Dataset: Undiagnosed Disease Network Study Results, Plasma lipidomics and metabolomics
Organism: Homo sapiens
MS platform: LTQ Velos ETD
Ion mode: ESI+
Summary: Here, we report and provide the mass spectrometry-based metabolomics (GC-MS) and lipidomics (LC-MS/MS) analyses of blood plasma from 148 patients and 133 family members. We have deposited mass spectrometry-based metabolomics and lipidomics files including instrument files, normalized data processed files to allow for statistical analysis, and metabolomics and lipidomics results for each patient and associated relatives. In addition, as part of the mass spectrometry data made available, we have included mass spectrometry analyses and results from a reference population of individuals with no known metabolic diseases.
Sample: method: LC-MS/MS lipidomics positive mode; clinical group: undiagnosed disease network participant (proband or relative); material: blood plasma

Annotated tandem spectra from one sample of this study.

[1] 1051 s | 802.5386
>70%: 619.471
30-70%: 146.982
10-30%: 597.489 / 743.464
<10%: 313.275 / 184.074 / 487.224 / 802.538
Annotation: Main product ions: 743.464 C41H69NaO8P+, 487.224 C25H37NaO6P+, 313.275 C19H37O3+, 146.982 C2H5NaO4P+. Likely formula C44H78NO8P ([M+Na]+, ion C44H78NNaO8P+). Class: Glycerophospholipids.

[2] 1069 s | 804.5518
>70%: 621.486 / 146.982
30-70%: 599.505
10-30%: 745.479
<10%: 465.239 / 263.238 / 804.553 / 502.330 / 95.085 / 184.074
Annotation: Likely formula C44H80NO8P ([M+Na]+, ion C44H80NNaO8P+). Class: Glycerophospholipids.

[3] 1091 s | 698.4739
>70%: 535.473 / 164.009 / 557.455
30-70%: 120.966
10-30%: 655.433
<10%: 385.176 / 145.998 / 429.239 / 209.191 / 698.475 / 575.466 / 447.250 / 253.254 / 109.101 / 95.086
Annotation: Peaks explained: 655.433 C34H65NaO8P+, 557.455 C34H62NaO4+, 385.176 C17H31NaO6P+, 209.191 C14H25O+, 164.009 C2H8NNaO4P+, 145.998 C2H6NNaO3P+. Likely formula C36H70NO8P ([M+Na]+, ion C36H70NNaO8P+). Class: Glycerophospholipids.

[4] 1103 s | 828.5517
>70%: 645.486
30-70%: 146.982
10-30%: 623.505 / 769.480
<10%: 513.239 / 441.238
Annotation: Likely formula C46H80NO8P ([M+Na]+, ion C46H80NNaO8P+). Class: Glycerophospholipids.

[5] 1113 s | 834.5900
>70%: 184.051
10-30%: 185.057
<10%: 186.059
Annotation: Not annotated.

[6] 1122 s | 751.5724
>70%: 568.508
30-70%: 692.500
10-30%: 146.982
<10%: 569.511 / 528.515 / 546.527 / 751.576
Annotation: Peaks explained: 692.500 C38H72NNaO6P+, 146.982 C2H5NaO4P+. [M+Na]+ of SM 36:2;O2, C41H81N2O6P.

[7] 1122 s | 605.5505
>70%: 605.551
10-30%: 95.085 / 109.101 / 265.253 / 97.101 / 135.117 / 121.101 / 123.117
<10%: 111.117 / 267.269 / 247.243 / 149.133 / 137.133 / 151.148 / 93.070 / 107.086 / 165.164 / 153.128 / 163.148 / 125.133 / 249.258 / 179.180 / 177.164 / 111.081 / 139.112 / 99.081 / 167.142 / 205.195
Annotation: Peaks explained: 265.253 C18H33O+, 109.101 C8H13+, 97.101 C7H13+, 95.085 C7H11+. Composition C39H73O4+; not identified further. Class: Glycerolipids.

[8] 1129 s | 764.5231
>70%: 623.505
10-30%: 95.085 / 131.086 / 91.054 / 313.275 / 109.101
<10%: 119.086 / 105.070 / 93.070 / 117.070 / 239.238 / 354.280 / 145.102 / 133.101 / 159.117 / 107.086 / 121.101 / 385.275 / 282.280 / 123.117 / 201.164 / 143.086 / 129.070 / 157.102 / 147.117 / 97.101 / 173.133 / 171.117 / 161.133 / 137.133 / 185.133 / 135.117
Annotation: Lipid: PE 38:6 (C43H74NO8P, [M+H]+).
